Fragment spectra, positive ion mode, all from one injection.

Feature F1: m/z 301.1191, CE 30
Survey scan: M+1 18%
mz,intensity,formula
123.044,14,C7H7O2+
221.081,3,
227.081,3,
227.119,12,C14H15N2O+
240.089,5,
241.098,9,C14H13N2O2+
255.113,100,C15H15N2O2+
257.129,3,
283.109,10,C16H15N2O3+
301.119,29,C16H17N2O4+ precursor
ID: Ion formula C16H17N2O4+; adduct and structure open. Estimated probability 1.00. Observed at 1.5 min.

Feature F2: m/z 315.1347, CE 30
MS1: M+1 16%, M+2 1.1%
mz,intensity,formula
210.093,3,
227.081,2,
227.118,11,C14H15N2O+
240.090,5,
241.098,12,C14H13N2O2+
255.113,100,C15H15N2O2+
283.108,26,C16H15N2O3+
315.134,14,C17H19N2O4+ precursor
ID: Ion formula C17H19N2O4+; adduct and structure open. Estimated probability 1.00. Observed at 1.5 min.

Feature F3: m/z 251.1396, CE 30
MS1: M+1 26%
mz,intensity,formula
59.050,27,C3H7O+
67.054,4,C5H7+
69.070,3,C5H9+
81.070,4,C6H9+
86.937,2,
95.086,12,C7H11+
98.985,2,
101.101,2,
109.102,4,C8H13+
117.091,2,
137.071,12,C7H9N2O+
149.071,23,C8H9N2O+
163.087,4,C9H11N2O+
194.155,2,
197.905,9,
205.134,65,C12H17N2O+
209.118,8,C12H17O3+
251.140,100,C13H19N2O3+ precursor
ID: Likely formula C13H18N2O3 ([M+H]+, ion C13H19N2O3+). Estimated probability 0.90. Observed at 1.5 min.

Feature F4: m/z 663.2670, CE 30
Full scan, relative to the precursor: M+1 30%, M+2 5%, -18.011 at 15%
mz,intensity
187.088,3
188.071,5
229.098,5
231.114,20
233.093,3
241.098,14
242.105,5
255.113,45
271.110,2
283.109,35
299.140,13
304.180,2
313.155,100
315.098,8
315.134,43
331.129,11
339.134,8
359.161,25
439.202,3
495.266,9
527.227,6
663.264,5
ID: Unassigned. Observed at 1.5 min.

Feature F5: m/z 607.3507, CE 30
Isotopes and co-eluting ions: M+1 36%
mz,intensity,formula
124.076,12,C7H10NO+
164.071,6,C9H10NO2+
180.102,79,C10H14NO2+
194.118,100,C11H16NO2+
194.139,2,
301.156,3,
303.170,36,C17H23N2O3+
315.171,16,C18H23N2O3+
317.186,46,C18H25N2O3+
357.182,23,C20H25N2O4+
358.188,14,
482.265,22,C27H36N3O5+
484.283,3,
607.347,9,C34H47N4O6+ precursor
ID: Likely formula C34H46N4O6 ([M+H]+, ion C34H47N4O6+). Class: Tetrapyrroles and derivatives. Estimated probability 0.95. Observed at 1.5 min.

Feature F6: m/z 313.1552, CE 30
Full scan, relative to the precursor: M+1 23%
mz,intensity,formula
91.054,2,C7H7+
106.065,1,C7H8N+
186.092,1,C12H12NO+
197.109,2,
211.124,1,C14H15N2+
212.130,1,
225.103,2,C14H13N2O+
226.110,2,C14H14N2O+•
239.118,8,C15H15N2O+
240.126,2,C15H16N2O+•
241.134,4,C15H17N2O+
253.134,3,C16H17N2O+
254.141,4,C16H18N2O+•
256.121,1,
268.134,1,C17H18NO2+
271.144,9,C16H19N2O2+
281.129,2,C17H17N2O2+
285.123,1,C16H17N2O3+
285.159,8,
298.133,3,C17H18N2O3+•
313.155,100,C18H21N2O3+ precursor
ID: Ion formula C18H21N2O3+; adduct and structure open. Estimated probability 0.92. Observed at 1.5 min.

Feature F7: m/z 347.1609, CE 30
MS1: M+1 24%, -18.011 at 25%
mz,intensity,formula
227.119,4,C14H15N2O+
228.102,5,C14H14NO2+
255.114,24,C15H15N2O2+
256.097,4,C15H14NO3+
269.129,2,
273.124,85,C15H17N2O3+
274.108,18,C15H16NO4+
287.140,18,C16H19N2O3+
288.122,5,
297.123,5,C17H17N2O3+
315.135,85,C17H19N2O4+
329.150,29,C18H21N2O4+
347.161,100,C18H23N2O5+ precursor
ID: Ion formula C18H23N2O5+; adduct and structure open. Estimated probability 0.99. Observed at 1.5 min.

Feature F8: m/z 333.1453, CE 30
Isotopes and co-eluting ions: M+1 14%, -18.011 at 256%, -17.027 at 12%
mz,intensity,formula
128.071,9,C6H10NO2+
136.076,5,C8H10NO+
174.092,5,C11H12NO+
190.087,5,C11H12NO2+
215.118,4,C13H15N2O+
216.102,4,C13H14NO2+
226.075,3,
227.118,4,C14H15N2O+
228.102,4,C14H14NO2+
231.114,4,C13H15N2O2+
233.129,4,
241.098,40,C14H13N2O2+
255.114,45,C15H15N2O2+
256.097,38,C15H14NO3+
269.130,5,C16H17N2O2+
283.108,100,C16H15N2O3+
284.092,11,C16H14NO4+
287.139,8,C16H19N2O3+
291.134,4,C15H19N2O4+
315.134,50,C17H19N2O4+
316.118,21,C17H18NO5+
333.145,32,C17H21N2O5+ precursor
ID: Ion formula C17H21N2O5+; adduct and structure open. Estimated probability 0.97. Observed at 1.5 min.

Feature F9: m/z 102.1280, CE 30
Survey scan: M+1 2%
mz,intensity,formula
58.066,4,C3H8N+
60.081,38,C3H10N+
72.081,1,
74.060,2,
74.097,10,C4H12N+
85.065,1,
93.970,1,
102.128,100,C6H16N+ precursor
ID: Ion formula C6H16N+; adduct and structure open. Class: Organonitrogen compounds. Estimated probability 1.00. Observed at 1.5 min.

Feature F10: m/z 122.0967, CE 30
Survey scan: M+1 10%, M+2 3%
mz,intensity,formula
79.054,1,C6H7+
81.070,1,C6H9+
107.073,1,C7H9N+•
122.097,100,C8H12N+ precursor
ID: Ion formula C8H12N+; adduct and structure open. Estimated probability 1.00. Observed at 1.5 min.

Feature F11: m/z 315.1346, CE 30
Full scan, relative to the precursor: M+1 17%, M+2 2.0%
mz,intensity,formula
210.092,2,
227.118,10,C14H15N2O+
240.089,4,
241.098,6,C14H13N2O2+
255.113,100,C15H15N2O2+
269.129,2,
283.108,20,C16H15N2O3+
297.125,2,
315.134,20,C17H19N2O4+ precursor
ID: Ion formula C17H19N2O4+; adduct and structure open. Estimated probability 1.00. Observed at 1.5 min.

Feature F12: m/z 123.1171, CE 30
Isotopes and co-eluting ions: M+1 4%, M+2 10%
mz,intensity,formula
67.054,7,C5H7+
79.054,7,C6H7+
80.058,5,
81.070,100,C6H9+
95.061,35,
95.086,17,C7H11+
ID: Ion formula C9H15+; adduct and structure open. Estimated probability 1.00. Observed at 1.5 min.

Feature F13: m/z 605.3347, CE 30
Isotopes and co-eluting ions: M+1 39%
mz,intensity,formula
124.076,6,C7H10NO+
194.118,100,C11H16NO2+
243.151,3,
287.139,4,C16H19N2O3+
299.140,12,C17H19N2O3+
301.155,27,C17H21N2O3+
313.157,5,
317.187,60,C18H25N2O3+
480.250,20,C27H34N3O5+
481.253,9,
605.334,3,C34H45N4O6+ precursor
ID: Likely formula C34H44N4O6 ([M+H]+, ion C34H45N4O6+). Class: Tetrapyrroles and derivatives. Estimated probability 0.97. Observed at 1.5 min.

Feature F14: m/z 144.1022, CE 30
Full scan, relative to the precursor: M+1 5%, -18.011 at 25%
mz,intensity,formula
63.911,5,
69.034,8,C4H5O+
126.092,100,C7H12NO+
144.102,26,C7H14NO2+ precursor
ID: Ion formula C7H14NO2+; adduct and structure open. Estimated probability 0.99. Observed at 1.6 min.

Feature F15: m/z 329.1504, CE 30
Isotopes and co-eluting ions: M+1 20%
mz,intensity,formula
98.984,2,
134.059,1,
210.092,16,C14H12NO+
224.108,9,C15H14NO+
227.118,13,C14H15N2O+
236.107,2,
238.087,15,C15H12NO2+
241.134,4,C15H17N2O+
252.102,22,C16H14NO2+
255.113,22,C15H15N2O2+
269.129,37,C16H17N2O2+
270.114,8,
280.098,25,C17H14NO3+
284.129,7,C17H18NO3+
286.135,1,
287.140,2,
297.124,52,C17H17N2O3+
297.163,2,
301.156,12,C17H21N2O3+
311.138,2,
312.122,8,
329.150,100,C18H21N2O4+ precursor
ID: Ion formula C18H21N2O4+; adduct and structure open. Estimated probability 0.98. Observed at 1.6 min.

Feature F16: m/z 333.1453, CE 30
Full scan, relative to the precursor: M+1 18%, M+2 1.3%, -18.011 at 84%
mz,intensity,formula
227.082,3,
227.118,6,C14H15N2O+
240.090,3,
241.098,7,C14H13N2O2+
242.106,2,
255.113,100,C15H15N2O2+
257.128,4,C15H17N2O2+
266.081,3,
268.085,2,
283.108,20,C16H15N2O3+
301.119,62,C16H17N2O4+
315.130,3,
333.144,5,C17H21N2O5+ precursor
ID: Likely formula C17H20N2O5 ([M+H]+, ion C17H21N2O5+). Estimated probability 0.96. Observed at 1.6 min.

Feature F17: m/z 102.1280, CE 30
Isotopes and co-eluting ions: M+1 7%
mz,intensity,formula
58.066,5,C3H8N+
60.081,35,C3H10N+
72.081,1,
74.060,2,
74.097,11,C4H12N+
102.128,100,C6H16N+ precursor
ID: Ion formula C6H16N+; adduct and structure open. Class: Organonitrogen compounds. Estimated probability 1.00. Observed at 1.6 min.

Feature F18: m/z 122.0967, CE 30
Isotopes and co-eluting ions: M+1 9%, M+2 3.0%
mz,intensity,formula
79.055,1,C6H7+
81.070,1,C6H9+
107.073,1,C7H9N+•
122.097,100,C8H12N+ precursor
ID: Ion formula C8H12N+; adduct and structure open. Estimated probability 1.00. Observed at 1.6 min.

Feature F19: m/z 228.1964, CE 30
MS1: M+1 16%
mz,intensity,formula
55.055,7,C4H7+
67.055,20,C5H7+
69.070,22,C5H9+
81.070,40,C6H9+
83.086,48,C6H11+
95.086,100,C7H11+
97.101,29,C7H13+
109.101,65,C8H13+
119.086,20,C9H11+
123.117,7,C9H15+
133.102,21,C10H13+
137.096,8,
141.001,24,
147.117,7,C11H15+
151.148,15,C11H19+
170.027,8,
172.042,7,
175.149,80,C13H19+
193.159,43,C13H21O+
197.132,19,
211.170,9,C13H23O2+
228.197,22,C13H26NO2+ precursor
ID: Ion formula C13H26NO2+; adduct and structure open. Class: Fatty Acyls. Estimated probability 1.00. Observed at 1.6 min.

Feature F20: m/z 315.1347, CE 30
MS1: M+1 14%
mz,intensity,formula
210.092,2,
227.082,3,
227.119,10,C14H15N2O+
240.090,4,
241.098,6,C14H13N2O2+
255.113,100,C15H15N2O2+
283.108,19,C16H15N2O3+
315.134,15,C17H19N2O4+ precursor
ID: Ion formula C17H19N2O4+; adduct and structure open. Estimated probability 1.00. Observed at 1.6 min.

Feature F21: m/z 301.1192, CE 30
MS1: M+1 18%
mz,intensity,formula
210.092,3,
226.074,4,
227.082,6,C13H11N2O2+
227.118,14,C14H15N2O+
229.098,3,
238.087,2,
240.089,6,
241.098,23,C14H13N2O2+
255.113,100,C15H15N2O2+
257.129,3,
283.108,27,C16H15N2O3+
301.119,25,C16H17N2O4+ precursor
ID: Ion formula C16H17N2O4+; adduct and structure open. Estimated probability 1.00. Observed at 1.6 min.

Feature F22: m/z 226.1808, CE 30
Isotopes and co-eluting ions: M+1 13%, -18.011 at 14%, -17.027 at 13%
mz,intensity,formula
55.054,11,C4H7+
67.055,37,C5H7+
69.070,12,C5H9+
79.054,11,C6H7+
81.070,100,C6H9+
83.086,37,C6H11+
93.070,33,C7H9+
95.086,88,C7H11+
97.102,13,C7H13+
107.086,63,C8H11+
109.101,10,C8H13+
111.081,10,C7H11O+
121.101,28,C9H13+
131.086,36,C10H11+
147.117,10,C11H15+
149.133,14,C11H17+
163.149,38,C12H19+
173.133,95,C13H17+
180.175,36,C12H22N+
191.143,33,C13H19O+
209.154,40,C13H21O2+
226.181,95,C13H24NO2+ precursor
ID: Ion formula C13H24NO2+; adduct and structure open. Estimated probability 1.00. Observed at 1.6 min.

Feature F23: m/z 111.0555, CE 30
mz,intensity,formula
69.045,15,C3H5N2+
70.065,21,
83.060,4,C4H7N2+
93.045,49,C5H5N2+
111.056,100,C5H7N2O+ precursor
ID: Likely formula C5H6N2O ([M+H]+, ion C5H7N2O+). Class: Organooxygen compounds. Estimated probability 0.99. Observed at 1.6 min.
Possible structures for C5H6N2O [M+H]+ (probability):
1-(1H-imidazol-5-yl)ethanone, CC(=O)c1cnc[nH]1 0.16
none of these 0.84

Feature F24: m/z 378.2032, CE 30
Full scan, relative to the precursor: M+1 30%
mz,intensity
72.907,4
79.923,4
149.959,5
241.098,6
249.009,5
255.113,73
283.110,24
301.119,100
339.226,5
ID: No annotation. Observed at 1.6 min.

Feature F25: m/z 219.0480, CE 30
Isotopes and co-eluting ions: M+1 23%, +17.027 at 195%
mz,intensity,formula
53.039,17,C4H5+
77.039,7,C6H5+
89.060,3,
95.049,61,C6H7O+
101.097,2,
105.045,21,
141.001,99,C6H5O2S+
219.048,100,C12H11O2S+ precursor
ID: Likely formula C12H10O2S ([M+H]+, ion C12H11O2S+). Class: Benzene and substituted derivatives. Estimated probability 1.00. Observed at 1.6 min.
Possible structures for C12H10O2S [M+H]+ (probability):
Diphenylsulfone, O=S(=O)(c1ccccc1)c1ccccc1 0.45
none of these 0.55

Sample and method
Organism or sample type: Homo sapiens
Instrument: Thermo Q Exactive Plus Orbitrap
This injection: method: HILIC, positive mode; material: jejunum lumen supernatant; time: time point 3; factor: Time point 3
Dataset: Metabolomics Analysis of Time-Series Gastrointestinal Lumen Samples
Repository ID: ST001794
